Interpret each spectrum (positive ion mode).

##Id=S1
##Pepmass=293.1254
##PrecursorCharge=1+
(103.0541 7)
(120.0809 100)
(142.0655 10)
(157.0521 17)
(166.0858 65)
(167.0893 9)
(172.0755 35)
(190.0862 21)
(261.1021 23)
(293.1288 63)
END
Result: Ion C18H17N2O2+, likely [M+H]+ of C18H16N2O2; structure open. It comes off at 9.7 min.
Peak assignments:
- 103.0541 = C8H7+
- 120.0809 = C8H10N+
- 142.0655 = C10H8N+
- 157.0521 = C10H7NO+•
- 166.0858 = C9H12NO2+
- 172.0755 = C11H10NO+
- 190.0862 = C11H12NO2+
- 261.1021 = C17H13N2O+ (CH4O lost)
- 293.1288 = C18H17N2O2+ precursor

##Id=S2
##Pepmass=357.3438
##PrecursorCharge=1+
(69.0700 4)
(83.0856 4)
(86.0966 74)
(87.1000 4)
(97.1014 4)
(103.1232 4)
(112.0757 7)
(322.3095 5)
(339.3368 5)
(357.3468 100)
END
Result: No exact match. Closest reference: 3-hydroxytetradecanoyl cadaverine, CCCCCCCCCCCC(O)CC(=O)NCCCCCN ([M+H]+ 329.3163), shifted by +28.0313 (+C2H4). That gives C21H44N2O2 ([M+H]+). Likely change: C2H4 more (chain two carbons longer, or two methyls). It comes off at 10.7 min.
Peak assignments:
- 69.0700 = C5H9+
- 83.0856 = C6H11+
- 86.0966 = C5H12N+
- 97.1014 = C7H13+
- 103.1232 = C5H15N2+
- 112.0757 = C6H10NO+
- 322.3095 = C21H40NO+ (H2O + NH3 lost)
- 357.3468 = C21H45N2O2+ precursor

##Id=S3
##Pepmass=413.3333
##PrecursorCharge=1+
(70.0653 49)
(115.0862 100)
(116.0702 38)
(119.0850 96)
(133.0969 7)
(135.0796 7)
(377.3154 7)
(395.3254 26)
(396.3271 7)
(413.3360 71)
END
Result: Ion C23H45N2O4+, likely [M+H]+ of C23H44N2O4; structure open. Class: Carboxylic acids and derivatives. It comes off at 10.6 min.
Peak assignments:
- 70.0653 = C4H8N+
- 115.0862 = C5H11N2O+
- 116.0702 = C5H10NO2+
- 119.0850 = C9H11+
- 133.0969 = C5H13N2O2+
- 135.0796 = C9H11O+
- 377.3154 = C23H41N2O2+ (2 H2O lost)
- 395.3254 = C23H43N2O3+ (H2O lost)
- 413.3360 = C23H45N2O4+ precursor

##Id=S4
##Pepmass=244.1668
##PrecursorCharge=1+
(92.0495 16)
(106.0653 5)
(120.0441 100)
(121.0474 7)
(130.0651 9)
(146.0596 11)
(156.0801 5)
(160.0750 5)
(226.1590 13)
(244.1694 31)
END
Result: Ion formula C16H22NO+; adduct and structure open. It comes off at 10.8 min.
Peak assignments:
- 92.0495 = C6H6N+
- 106.0653 = C7H8N+
- 120.0441 = C7H6NO+
- 130.0651 = C9H8N+
- 146.0596 = C9H8NO+ (C7H14 lost)
- 156.0801 = C11H10N+ (C5H12O lost)
- 160.0750 = C10H10NO+ (C6H12 lost)
- 226.1590 = C16H20N+ (H2O lost)
- 244.1694 = C16H22NO+ precursor

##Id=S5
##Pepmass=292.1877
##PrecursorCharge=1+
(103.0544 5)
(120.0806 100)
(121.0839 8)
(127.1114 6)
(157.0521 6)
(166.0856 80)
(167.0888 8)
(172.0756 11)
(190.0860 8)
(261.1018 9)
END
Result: Ion formula C17H26NO3+; adduct and structure open. It comes off at 9.7 min.
Peak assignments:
- 103.0544 = C8H7+
- 120.0806 = C8H10N+
- 127.1114 = C8H15O+
- 166.0856 = C9H12NO2+
- 190.0860 = C11H12NO2+

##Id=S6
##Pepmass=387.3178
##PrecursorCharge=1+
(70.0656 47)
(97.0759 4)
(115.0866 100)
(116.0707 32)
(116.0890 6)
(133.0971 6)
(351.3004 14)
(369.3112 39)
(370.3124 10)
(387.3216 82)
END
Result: Ion formula C21H43N2O4+; adduct and structure open. Class: Carboxylic acids and derivatives. It comes off at 10.2 min.
Peak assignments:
- 70.0656 = C4H8N+
- 97.0759 = C5H9N2+
- 115.0866 = C5H11N2O+
- 116.0707 = C5H10NO2+
- 133.0971 = C5H13N2O2+
- 351.3004 = C21H39N2O2+ (2 H2O lost)
- 369.3112 = C21H41N2O3+ (H2O lost)
- 387.3216 = C21H43N2O4+ precursor

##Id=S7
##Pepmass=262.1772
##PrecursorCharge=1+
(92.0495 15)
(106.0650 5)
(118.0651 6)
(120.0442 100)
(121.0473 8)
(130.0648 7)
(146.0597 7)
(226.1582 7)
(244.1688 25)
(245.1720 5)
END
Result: Ion formula C16H24NO2+; adduct and structure open. It comes off at 10.8 min.
Peak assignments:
- 92.0495 = C6H6N+
- 106.0650 = C7H8N+
- 118.0651 = C8H8N+
- 120.0442 = C7H6NO+
- 130.0648 = C9H8N+
- 146.0597 = C9H8NO+
- 226.1582 = C16H20N+ (2 H2O lost)
- 244.1688 = C16H22NO+ (H2O lost)

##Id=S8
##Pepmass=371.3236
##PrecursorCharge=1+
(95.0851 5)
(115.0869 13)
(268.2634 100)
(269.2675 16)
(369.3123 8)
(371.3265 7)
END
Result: Ion formula C21H43N2O3+; adduct and structure open. It comes off at 10.4 min.
Peak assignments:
- 95.0851 = C7H11+
- 115.0869 = C5H11N2O+
- 268.2634 = C17H34NO+
- 371.3265 = C21H43N2O3+ precursor

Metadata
Species: Burkholderia
Instrument: impact
Time: 48 h
Medium: LB
Extract: ethyl acetate
Study: Burkholderia trimethoprim LB
Keywords: Burkholderia, Trimethoprim
